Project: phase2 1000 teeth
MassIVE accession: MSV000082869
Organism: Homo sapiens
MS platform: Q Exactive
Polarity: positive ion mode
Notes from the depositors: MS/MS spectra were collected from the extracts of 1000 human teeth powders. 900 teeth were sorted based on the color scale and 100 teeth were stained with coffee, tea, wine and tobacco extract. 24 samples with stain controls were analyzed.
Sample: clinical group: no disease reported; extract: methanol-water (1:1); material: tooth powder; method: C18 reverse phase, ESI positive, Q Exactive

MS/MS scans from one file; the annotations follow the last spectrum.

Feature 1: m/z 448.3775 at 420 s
90.055=353 (C3H8NO2+)
113.059=26
123.080=26
149.096=69 (C10H13O+)
163.112=1000 (C11H15O+)
286.273=717 (C17H36NO2+ (C11H14O lost))
Feature 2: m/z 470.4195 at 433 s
81.070=107 (C6H9+)
83.086=123 (C6H11+)
88.076=250
95.085=319 (C7H11+)
97.101=82 (C7H13+)
109.101=262 (C8H13+)
111.080=79 (C7H11O+)
111.117=84 (C8H15+)
121.101=130 (C9H13+)
123.117=82 (C9H15+)
125.096=211 (C8H13O+)
167.106=115 (C10H15O2+)
171.101=1000 (C9H15O3+)
185.116=87 (C10H17O3+)
288.102=55
361.346=249 (C25H45O+ (C3H11NO3 lost))
385.450=61
389.341=77 (C26H45O2+ (C2H11NO2 lost))
407.348=380
455.265=60
Feature 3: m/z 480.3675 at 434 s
81.070=151 (C6H9+)
83.086=111 (C6H11+)
85.101=177 (C6H13+)
93.070=90 (C7H9+)
95.085=390 (C7H11+)
97.101=125 (C7H13+)
99.080=81 (C6H11O+)
107.085=188 (C8H11+)
109.101=337 (C8H13+)
111.117=114 (C8H15+)
114.055=641 (C5H8NO2+)
121.101=275 (C9H13+)
123.116=194 (C9H15+)
128.070=236 (C6H10NO2+)
135.117=143 (C10H15+)
158.045=436 (C6H8NO4+)
170.081=666 (C8H12NO3+)
172.060=179 (C7H10NO4+)
184.097=269 (C9H14NO3+)
206.117=557 (C12H16NO2+)
220.133=172 (C13H18NO2+)
221.227=82 (C16H29+)
224.128=226 (C12H18NO3+)
232.134=112 (C14H18NO2+)
234.149=97 (C14H20NO2+)
246.149=83 (C15H20NO2+)
248.128=113 (C14H18NO3+)
252.159=86 (C14H22NO3+)
261.258=148 (C19H33+)
266.138=341 (C14H20NO4+)
275.273=408 (C20H35+)
280.154=124 (C15H22NO4+)
321.315=154 (C22H41O+ (C6H9NO4 lost))
426.337=367 (C28H44NO2+ (3 H2O lost))
444.345=149 (C28H46NO3+ (2 H2O lost))
462.357=1000 (C28H48NO4+ (H2O lost))

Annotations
1 (448.3775): Ion formula probably C28H50NO3+. Estimated probability 0.83.
Possible structures for C28H46O3 [M+NH4]+ (probability): 9-oxo-24-methylene-9,11-seco-cholest-5-en-3beta,11-diol, C=C(CCC(C)C1CCC(C2CC=C3CC(O)CCC3(C)C2=O)C1(C)CCO)C(C)C (12%); other (88%)
2 (470.4195): Composition C28H56NO4+; not identified further. Estimated probability 0.97.
3 (480.3675): C28H50NO5+; most likely C28H49NO5 as [M+H]+. No structure assigned.
